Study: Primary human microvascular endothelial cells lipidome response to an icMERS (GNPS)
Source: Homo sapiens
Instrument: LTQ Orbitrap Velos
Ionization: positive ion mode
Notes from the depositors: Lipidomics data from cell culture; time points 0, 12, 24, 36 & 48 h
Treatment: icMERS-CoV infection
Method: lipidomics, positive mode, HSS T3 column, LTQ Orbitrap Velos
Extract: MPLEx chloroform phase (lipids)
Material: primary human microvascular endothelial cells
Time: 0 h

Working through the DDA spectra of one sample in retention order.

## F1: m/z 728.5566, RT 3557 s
Peak: 93.0694 / 6 (C7H9+)
Peak: 95.0850 / 25 (C7H11+)
Peak: 97.1007 / 11 (C7H13+)
Peak: 107.0851 / 7 (C8H11+)
Peak: 109.1008 / 16 (C8H13+)
Peak: 121.1009 / 12 (C9H13+)
Peak: 123.1165 / 8 (C9H15+)
Peak: 133.1008 / 7 (C10H13+)
Peak: 135.1166 / 9 (C10H15+)
Peak: 147.1165 / 6 (C11H15+)
Peak: 266.2837 / 30 (C18H36N+)
Peak: 292.2991 / 9 (C20H38N+)
Peak: 294.3143 / 9 (C20H40N+)
Peak: 337.2732 / 29 (C21H37O3+)
Peak: 339.2885 / 35 (C21H39O3+)
Peak: 364.2602 / 18 (C18H39NO4P+)
Peak: 365.3041 / 100 (C23H41O3+)
Peak: 390.2760 / 6 (C20H41NO4P+)
Result: C41H79NO7P+; most likely C41H78NO7P as [M+H]+. No structure assigned. Class: Glycerophospholipids. Estimated probability 0.99.

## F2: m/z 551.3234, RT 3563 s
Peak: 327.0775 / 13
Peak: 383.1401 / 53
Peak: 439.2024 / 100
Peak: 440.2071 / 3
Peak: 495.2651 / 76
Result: Not annotated.

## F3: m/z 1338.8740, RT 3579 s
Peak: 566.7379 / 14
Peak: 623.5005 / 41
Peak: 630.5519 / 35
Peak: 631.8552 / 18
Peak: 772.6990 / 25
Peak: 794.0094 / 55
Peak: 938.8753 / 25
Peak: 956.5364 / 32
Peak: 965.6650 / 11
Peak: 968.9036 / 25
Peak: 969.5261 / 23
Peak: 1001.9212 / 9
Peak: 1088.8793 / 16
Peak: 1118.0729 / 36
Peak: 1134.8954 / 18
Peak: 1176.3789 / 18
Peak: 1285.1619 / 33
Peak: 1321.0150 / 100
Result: Unknown.

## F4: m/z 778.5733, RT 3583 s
Peak: 91.0538 / 10 (C7H7+)
Peak: 93.0694 / 12 (C7H9+)
Peak: 95.0851 / 10 (C7H11+)
Peak: 105.0695 / 9 (C8H9+)
Peak: 107.0852 / 9 (C8H11+)
Peak: 109.1008 / 7 (C8H13+)
Peak: 119.0853 / 11 (C9H11+)
Peak: 121.1009 / 9 (C9H13+)
Peak: 131.0853 / 8 (C10H11+)
Peak: 133.1009 / 10 (C10H13+)
Peak: 145.1011 / 6 (C11H13+)
Peak: 147.1167 / 5 (C11H15+)
Peak: 184.0731 / 26 (C5H15NO4P+)
Peak: 294.3147 / 20 (C20H40N+)
Peak: 361.2728 / 7 (C23H37O3+)
Peak: 387.2885 / 100 (C25H39O3+)
Peak: 389.3043 / 16 (C25H41O3+)
Peak: 392.2916 / 23 (C20H43NO4P+)
Result: Composition C45H81NO7P+; not identified further. Class: Glycerophospholipids. Estimated probability 1.00.

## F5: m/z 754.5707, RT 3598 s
Peak: 93.0694 / 3
Peak: 95.0851 / 6 (C7H11+)
Peak: 109.1009 / 4
Peak: 121.1009 / 4
Peak: 135.1165 / 3
Peak: 266.2838 / 8 (C18H36N+)
Peak: 363.2890 / 19 (C23H39O3+)
Peak: 364.2604 / 17 (C18H39NO4P+)
Peak: 365.3047 / 3
Peak: 391.3201 / 100 (C25H43O3+)
Peak: 392.2923 / 3
Result: Composition C43H81NO7P+; not identified further. Estimated probability 1.00.

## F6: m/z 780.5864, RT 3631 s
Peak: 93.0694 / 3
Peak: 95.0850 / 7 (C7H11+)
Peak: 107.0851 / 3
Peak: 109.1008 / 4 (C8H13+)
Peak: 121.1008 / 5 (C9H13+)
Peak: 135.1165 / 4
Peak: 292.2995 / 8 (C20H38N+)
Peak: 389.3038 / 7 (C25H41O3+)
Peak: 390.2759 / 18 (C20H41NO4P+)
Peak: 391.3200 / 100 (C25H43O3+)
Peak: 417.3353 / 13 (C27H45O3+)
Result: C45H83NO7P+; most likely C45H82NO7P as [M+H]+. No structure assigned. Estimated probability 0.98.

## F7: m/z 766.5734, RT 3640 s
Peak: 91.0537 / 31 (C7H7+)
Peak: 93.0694 / 29 (C7H9+)
Peak: 95.0850 / 31 (C7H11+)
Peak: 102.1273 / 43 (C6H16N+)
Peak: 105.0694 / 24 (C8H9+)
Peak: 107.0851 / 22 (C8H11+)
Peak: 109.1007 / 16 (C8H13+)
Peak: 119.0852 / 33 (C9H11+)
Peak: 121.1010 / 21 (C9H13+)
Peak: 129.0544 / 19 (C6H9O3+)
Peak: 131.0853 / 13 (C10H11+)
Peak: 133.1008 / 22 (C10H13+)
Peak: 147.1172 / 13 (C11H15+)
Peak: 184.0730 / 100 (C5H15NO4P+)
Peak: 203.1791 / 14 (C15H23+)
Peak: 308.3306 / 70 (C21H42N+)
Peak: 361.2729 / 39 (C23H37O3+)
Peak: 406.3078 / 35
Result: Level 3: PC O-36:5 | C44H80NO7P | [M+H]+. Sum composition; the individual chains are not resolved.

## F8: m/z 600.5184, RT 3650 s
Peak: 95.0851 / 34 (C7H11+)
Peak: 97.1008 / 5 (C7H13+)
Peak: 109.1009 / 40 (C8H13+)
Peak: 123.1165 / 9 (C9H15+)
Peak: 127.1115 / 30 (C8H15O+)
Peak: 155.1427 / 5 (C10H19O+)
Peak: 165.1636 / 7 (C12H21+)
Peak: 183.1741 / 37 (C12H23O+)
Peak: 227.2002 / 6 (C14H27O2+)
Peak: 236.2369 / 4
Peak: 257.2111 / 3
Peak: 262.2524 / 11 (C18H32N+)
Peak: 264.2681 / 7 (C18H34N+)
Peak: 309.2780 / 7 (C20H37O2+)
Peak: 383.3151 / 100 (C23H43O4+)
Peak: 411.3460 / 10 (C25H47O4+)
Peak: 439.3775 / 44 (C27H51O4+)
Result: Level 3: TG 32:0 | C35H66O6 | [M+NH4]+.

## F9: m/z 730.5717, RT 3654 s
Peak: 95.0850 / 14 (C7H11+)
Peak: 97.1007 / 9 (C7H13+)
Peak: 109.1008 / 9 (C8H13+)
Peak: 111.1164 / 5 (C8H15+)
Peak: 121.1008 / 7 (C9H13+)
Peak: 123.1166 / 5 (C9H15+)
Peak: 135.1166 / 8 (C10H15+)
Peak: 149.1321 / 5 (C11H17+)
Peak: 184.0730 / 13 (C5H15NO4P+)
Peak: 266.2837 / 26 (C18H36N+)
Peak: 275.2728 / 3
Peak: 293.2835 / 5 (C20H37O+)
Peak: 294.3145 / 4
Peak: 313.2732 / 19 (C19H37O3+)
Peak: 320.3304 / 4
Peak: 339.2885 / 18 (C21H39O3+)
Peak: 364.2602 / 15 (C18H39NO4P+)
Peak: 367.3199 / 100 (C23H43O3+)
Result: Composition C41H81NO7P+; not identified further. Class: Glycerophospholipids. Estimated probability 0.99.

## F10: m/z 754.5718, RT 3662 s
Peak: 93.0694 / 10 (C7H9+)
Peak: 95.0850 / 9 (C7H11+)
Peak: 107.0851 / 8 (C8H11+)
Peak: 109.1009 / 6 (C8H13+)
Peak: 119.0853 / 4 (C9H11+)
Peak: 121.1009 / 11 (C9H13+)
Peak: 129.0544 / 10 (C6H9O3+)
Peak: 131.0853 / 5 (C10H11+)
Peak: 135.1166 / 8 (C10H15+)
Peak: 145.1009 / 5 (C11H13+)
Peak: 149.1322 / 4 (C11H17+)
Peak: 159.1165 / 6 (C12H15+)
Peak: 205.1948 / 14 (C15H25+)
Peak: 271.2413 / 18 (C20H31+)
Peak: 294.3147 / 19 (C20H40N+)
Peak: 363.2889 / 100 (C23H39O3+)
Peak: 391.3200 / 14 (C25H43O3+)
Peak: 392.2915 / 35 (C20H43NO4P+)
Result: Composition C43H81NO7P+; not identified further. Estimated probability 1.00.

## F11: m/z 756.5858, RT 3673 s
Peak: 93.0694 / 3
Peak: 95.0850 / 6 (C7H11+)
Peak: 109.1009 / 4 (C8H13+)
Peak: 121.1008 / 5 (C9H13+)
Peak: 135.1165 / 4 (C10H15+)
Peak: 184.0730 / 7 (C5H15NO4P+)
Peak: 292.2993 / 7 (C20H38N+)
Peak: 293.2838 / 4
Peak: 339.2886 / 14 (C21H39O3+)
Peak: 363.2888 / 8 (C23H39O3+)
Peak: 364.2920 / 14
Peak: 365.2955 / 9
Peak: 367.3200 / 100 (C23H43O3+)
Peak: 390.2758 / 15 (C20H41NO4P+)
Peak: 392.2916 / 3
Peak: 393.3239 / 6
Peak: 394.2988 / 3
Peak: 615.5707 / 6 (C41H75O3+)
Result: Composition C43H83NO7P+; not identified further. Class: Glycerophospholipids. Estimated probability 0.99.

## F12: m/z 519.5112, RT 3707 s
Peak: 95.0850 / 68 (C7H11+)
Peak: 97.1007 / 43 (C7H13+)
Peak: 109.1008 / 95 (C8H13+)
Peak: 111.1164 / 39 (C8H15+)
Peak: 113.0592 / 24 (C6H9O2+)
Peak: 123.1165 / 94 (C9H15+)
Peak: 125.1321 / 18 (C9H17+)
Peak: 137.1322 / 100 (C10H17+)
Peak: 141.0908 / 20 (C8H13O2+)
Peak: 151.1477 / 46 (C11H19+)
Peak: 163.1475 / 18 (C12H19+)
Peak: 165.1270 / 23 (C11H17O+)
Peak: 165.1634 / 32 (C12H21+)
Peak: 179.1430 / 22 (C12H19O+)
Peak: 179.1792 / 28 (C13H23+)
Peak: 183.1376 / 49 (C11H19O2+)
Peak: 207.1739 / 25 (C14H23O+)
Peak: 501.5016 / 32 (C35H65O+ loss of H2O)
Result: Tentative composition C35H67O2+. Estimated probability 0.81.
